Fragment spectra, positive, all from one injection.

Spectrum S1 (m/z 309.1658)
Less abundant [5-20%]: 70.0654 [C4H8N+]	72.0810 [C4H10N+]	88.0394 [C3H6NO2+]	128.0708 [C6H10NO2+]	130.0502 [C5H8NO3+]	136.0761 [C8H10NO+]	225.1236 [C11H17N2O3+]	309.1677 [precursor]. Abundant [20-100%]: 84.0809 [C5H10N+]	130.0866 [C6H12NO2+].
Identity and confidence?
C12H25N2O7+; most likely C12H24N2O7 as [M+H]+. No structure assigned. Class: Carboxylic acids and derivatives. (p = 0.90). RT 0.3 min.
Possible structures for C12H24N2O7 [M+H]+ (probability): fructosyl-lysine, NC(CCCCNCC(=O)C(O)C(O)C(O)CO)C(=O)O, p=0.22; NCCCCC(NCC(=O)C(O)C(O)C(O)CO)C(=O)O, p=0.11; NCCCCC(NCC1(O)OC(CO)C(O)C1O)C(=O)O, p=0.04; NCCCCC(NCC1(O)OCC(O)C(O)C1O)C(=O)O, p=0.04; not listed, p=0.59

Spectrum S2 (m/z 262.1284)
Less abundant [5-20%]: 84.0809 [C5H10N+]	101.0234 [C4H5O3+]	103.0390 [C4H7O3+]	144.1022 [C7H14NO2+]	200.1285 [C10H18NO3+]	203.0555 [C8H11O6+]	246.1336. Abundant [20-100%]: 60.0812 [C3H10N+]	85.0285 [C4H5O2+]	262.1286 [precursor].
Best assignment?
acylcarnitine; CAR 4:1;O2; C11H19NO6; [M+H]+. RT 0.3 min.

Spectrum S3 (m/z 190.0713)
Less abundant [5-20%]: 72.0811 [C4H10N+]	84.0809 [C5H10N+]	98.0965	102.0550 [C4H8NO2+]	118.0864 [C5H12NO2+]	130.0865	148.0607 [C5H10NO4+]. Abundant [20-100%]: 84.0445 [C4H6NO+]	130.0502 [C5H8NO3+ from *CC(NC(C)=O)C(=O)O]	144.1022.
Which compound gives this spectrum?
Level 2: N-acetyl-dl-glutamic acid | C7H11NO5 | [M+H]+ | CC(=O)NC(CCC(=O)O)C(=O)O. Class: Organic acids and derivatives > Carboxylic acids and derivatives. RT 0.4 min.

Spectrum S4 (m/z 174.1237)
Less abundant [5-20%]: 116.0708 [C5H10NO2+]	129.1024 [C6H13N2O+]. Abundant [20-100%]: 70.0654 [C4H8N+]	72.0810 [C4H10N+]	86.0965 [C5H12N+]	98.0601 [C5H8NO+]	114.0915 [C6H12NO+]	115.0868 [C5H11N2O+]	128.0708 [C6H10NO2+]	157.0972 [C7H13N2O2+].
Which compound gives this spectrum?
C7H16N3O2+; most likely C7H15N3O2 as [M+H]+. No structure assigned. (p = 0.81). RT 0.4 min.

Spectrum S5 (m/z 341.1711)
Abundant [20-100%]: 72.0810 [C4H10N+]	85.0285 [C4H5O2+]	89.1073 [C4H13N2+]	121.0650 [C8H9O+]	127.0392 [C6H7O3+]	138.0916 [C8H12NO+]	145.0497 [C6H9O4+]	163.0601 [C6H11O5+]	219.1129 [C12H15N2O2+]	265.1182 [C13H17N2O4+].
Best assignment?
Ion formula probably C16H25N2O6+. (p = 0.70). RT 0.4 min.

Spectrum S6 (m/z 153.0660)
Low abundance [0-5%]: 110.0350	110.0602 [C6H8NO+]	112.0506	126.0552 [C6H8NO2+]	130.0171	136.0397 [C7H6NO2+]. Less abundant [5-20%]: 112.0870	136.0872. Abundant [20-100%]: 95.0604 [C5H7N2+]	153.0660 [precursor].
Annotation?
C7H9N2O2+; most likely C7H8N2O2 as [M+H]+. No structure assigned. (p = 0.92). RT 0.4 min.
Possible structures for C7H8N2O2 [M+H]+ (probability): N1-Methyl-2-pyridone-5-carboxamide, Cn1cc(C(N)=O)ccc1=O, p=0.35; not listed, p=0.65

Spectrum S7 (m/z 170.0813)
Less abundant [5-20%]: 82.0652 [C5H8N+]	84.0445	86.0601	110.0602 [C6H8NO+]	125.0711	152.0707 [C8H10NO2+]	170.0812 [precursor]. Abundant [20-100%]: 83.0492 [C5H7O+]	111.0442 [C6H7O2+]	128.0708 [C6H10NO2+].
What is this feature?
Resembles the [M+H]+ spectrum of Acetaminophen (CC(O)=Nc1ccc(O)cc1, m/z 152.0706); the precursor differs by +H2O. That gives C8H12NO3+. Treat the relationship as a lead only. RT 0.4 min.

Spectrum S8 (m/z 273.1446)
Less abundant [5-20%]: 70.0654 [C4H8N+]	121.0650 [C8H9O+]	145.1337 [C7H17N2O+]	177.1025 [C10H13N2O+]	191.1183 [C11H15N2O+]	237.1234 [C12H17N2O3+]. Abundant [20-100%]: 159.0278	219.1129 [C12H15N2O2+]	255.1339 [C12H19N2O4+]	273.1445 [precursor].
Annotation?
C12H21N2O5+; most likely C12H20N2O5 as [M+H]+. No structure assigned. Class: Diazines. (p = 0.95). RT 0.4 min.
Possible structures for C12H20N2O5 [M+H]+ (probability): 4-[5-(3,4-dihydroxybutyl)pyrazin-2-yl]butane-1,2,3-triol, OCC(O)CCc1cnc(CC(O)C(O)CO)cn1, p=0.06; 1-[6-(4-hydroxybutyl)pyrazin-2-yl]butane-1,2,3,4-tetrol, OCCCCc1cncc(C(O)C(O)C(O)CO)n1, p=0.05; not listed, p=0.89

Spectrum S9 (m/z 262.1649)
Low abundance [0-5%]: 103.0391 [C4H7O3+]	216.0325. Less abundant [5-20%]: 60.0812 [C3H10N+]	86.0965 [C5H12N+]	145.0497 [C6H9O4+]	200.1285 [C10H18NO3+]	228.1231 [C11H18NO4+]	246.1336 [C11H20NO5+]. Abundant [20-100%]: 85.0285 [C4H5O2+]	262.1650 [precursor].
What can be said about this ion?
Level 3: CAR 5:0;O | C12H23NO5 | [M+H]+. RT 0.4 min.

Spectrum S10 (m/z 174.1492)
Abundant [20-100%]: 60.0561	70.0655 [C4H8N+]	72.0811 [C4H10N+]	86.0965 [C5H12N+]	114.0915 [C6H12NO+]	116.0708 [C5H10NO2+]	131.1182	156.1383 [C9H18NO+]	159.0765	174.1491 [precursor].
Best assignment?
The ion is C9H20NO2+. (p = 0.99). RT 0.5 min.

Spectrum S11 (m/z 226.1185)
Less abundant [5-20%]: 84.0445 [C4H6NO+]	84.0809 [C5H10N+]	140.0346 [C6H6NO3+]	209.1287	210.0959	226.1185 [precursor]. Abundant [20-100%]: 70.0654 [C4H8N+]	110.0714 [C5H8N3+]	181.0974 [C9H13N2O2+]	209.0924 [C10H13N2O3+].
Which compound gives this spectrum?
The ion is C10H16N3O3+. Class: Carboxylic acids and derivatives. (p = 0.97). RT 0.5 min.

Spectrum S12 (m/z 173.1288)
Low abundance [0-5%]: 132.1214. Less abundant [5-20%]: 72.0810 [C4H10N+]	86.0060	86.0965 [C5H12N+]	113.1074 [C6H13N2+]	115.0948	129.0119	173.1287 [precursor]. Abundant [20-100%]: 114.0915 [C6H12NO+]	131.1181 [C6H15N2O+].
Best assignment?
The ion is C8H17N2O2+. May be an in-source fragment. (p = 1.00). RT 0.5 min.

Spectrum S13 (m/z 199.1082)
Less abundant [5-20%]: 128.9510	130.0865 [C6H12NO2+]	137.0711 [C7H9N2O+]	151.0867 [C8H11N2O+]	164.0901. Abundant [20-100%]: 121.0762 [C7H9N2+]	135.0919 [C8H11N2+]	163.0866 [C9H11N2O+]	181.0974 [C9H13N2O2+]	199.1081 [precursor].
What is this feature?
C9H15N2O3+; most likely C9H14N2O3 as [M+H]+. No structure assigned. Class: Diazines. (p = 0.95). RT 0.5 min.
Possible structures for C9H14N2O3 [M+H]+ (probability): 2-Methyl-3-(2',3',4'-trihydroxybutyl)pyrazine, Cc1nccnc1CC(O)C(O)CO, p=0.26; 4-(6-methylpyrazin-2-yl)butane-1,2,3-triol, Cc1cncc(CC(O)C(O)CO)n1, p=0.22; not listed, p=0.52

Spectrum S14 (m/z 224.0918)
Low abundance [0-5%]: 87.0442	125.0712	155.9748	200.9725. Less abundant [5-20%]: 133.0843	162.0550 [C9H8NO2+]	179.0898	224.0918 [precursor]. Abundant [20-100%]: 132.0811 [C9H10N+]	178.0865 [C10H12NO2+].
Which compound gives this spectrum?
C11H14NO4+; most likely C11H13NO4 as [M+H]+. No structure assigned. Class: Carboxylic acids and derivatives. (p = 0.95). RT 0.6 min.
Possible structures for C11H13NO4 [M+H]+ (probability): 2-(carboxymethylamino)-3-phenylpropanoic acid, O=C(O)CNC(Cc1ccccc1)C(=O)O, p=0.50; not listed, p=0.50

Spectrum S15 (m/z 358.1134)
Less abundant [5-20%]: 70.0654 [C4H8N+]	238.0708 [C11H12NO5+]. Abundant [20-100%]: 129.1024	130.0501 [C5H8NO3+]	147.0766	150.0550 [C8H8NO2+]	151.0392 [C8H7O3+]	178.0500 [C9H8NO3+]	179.0341 [C9H7O4+]	196.0609 [C9H10NO4+].
What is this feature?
The ion is C15H20NO9+. Class: Carboxylic acids and derivatives. (p = 1.00). RT 0.6 min.

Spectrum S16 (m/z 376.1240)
Less abundant [5-20%]: 229.1182	341.1708. Abundant [20-100%]: 86.0965 [C5H12N+]	148.0606 [C5H10NO4+]	150.0549 [C8H8NO2+]	151.0392 [C8H7O3+]	178.0502 [C9H8NO3+]	179.0341 [C9H7O4+]	201.1239	293.1497.
What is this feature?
C15H22NO10+; most likely C15H21NO10 as [M+H]+. No structure assigned. (p = 0.95). RT 0.6 min.

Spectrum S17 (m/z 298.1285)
Less abundant [5-20%]: 70.0655 [C4H8N+]	87.0441 [C4H7O2+]. Abundant [20-100%]: 84.0809 [C5H10N+]	120.0810 [C8H10N+]	121.0649 [C8H9O+]	234.1125 [C13H16NO3+]	258.0647	262.1072 [C14H16NO4+]	276.0753	280.1179 [C14H18NO5+].
Which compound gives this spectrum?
C14H20NO6+; most likely C14H19NO6 as [M+H]+. No structure assigned. Class: Carboxylic acids and derivatives. (p = 0.89). RT 0.6 min.
Possible structures for C14H19NO6 [M+H]+ (probability): O=C(O)C(Cc1ccccc1)NCC1(O)OCC(O)C1O, p=0.24; O=C(O)C(Cc1ccccc1)NCC(=O)C(O)C(O)CO, p=0.19; not listed, p=0.57

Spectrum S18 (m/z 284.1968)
Less abundant [5-20%]: 70.0654 [C4H8N+]	121.0650 [C8H9O+]	177.1388 [C11H17N2+]	189.1389 [C12H17N2+]	194.1655 [C11H20N3+]	230.1653 [C14H20N3+]	231.1492 [C14H19N2O+]	266.1382. Abundant [20-100%]: 267.1702 [C14H23N2O3+]	284.1967 [precursor].
Which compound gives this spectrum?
The ion is C14H26N3O3+. (p = 0.95). RT 0.6 min.

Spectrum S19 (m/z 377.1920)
Less abundant [5-20%]: 86.0965 [C5H12N+]	342.1743. Abundant [20-100%]: 116.0708 [C5H10NO2+]	150.0916 [C9H12NO+]	215.1390 [C10H19N2O3+]	216.1231 [C10H18NO4+]	293.1495 [C15H21N2O4+]	294.1528	341.1707 [C16H25N2O6+]	359.1812 [C16H27N2O7+].
Annotation?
C16H29N2O8+; most likely C16H28N2O8 as [M+H]+. No structure assigned. Class: Carboxylic acids and derivatives. (p = 0.89). RT 0.6 min.
Possible structures for C16H28N2O8 [M+H]+ (probability): CC(C)C(NCC(=O)C(O)C(O)C(O)CO)C(=O)N1CCCC1C(=O)O (in silico), p=0.09; CC(C)C(NCC1(O)OC(CO)C(O)C1O)C(=O)N1CCCC1C(=O)O (in silico), p=0.05; not listed, p=0.86

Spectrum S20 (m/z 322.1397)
Less abundant [5-20%]: 216.1133 [C12H14N3O+]	232.1080 [C12H14N3O2+]	258.1226	263.1221	286.1178 [C15H16N3O3+]	292.1291 [C14H18N3O4+]. Abundant [20-100%]: 244.1081 [C13H14N3O2+]	262.1186 [C13H16N3O3+]	304.1291 [C15H18N3O4+]	322.1403 [precursor].
Which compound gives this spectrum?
C15H20N3O5+; most likely C15H19N3O5 as [M+H]+. No structure assigned. (p = 0.93). RT 0.7 min.

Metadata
Organism or sample type: Homo sapiens
Acquired on: Q Exactive
Study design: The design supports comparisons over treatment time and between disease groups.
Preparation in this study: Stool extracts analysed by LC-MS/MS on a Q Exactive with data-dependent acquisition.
Sample: clinical group: Crohn's disease; time: week 14; material: feces
Title: Untargeted Metabolomics Samples UCSD
MassIVE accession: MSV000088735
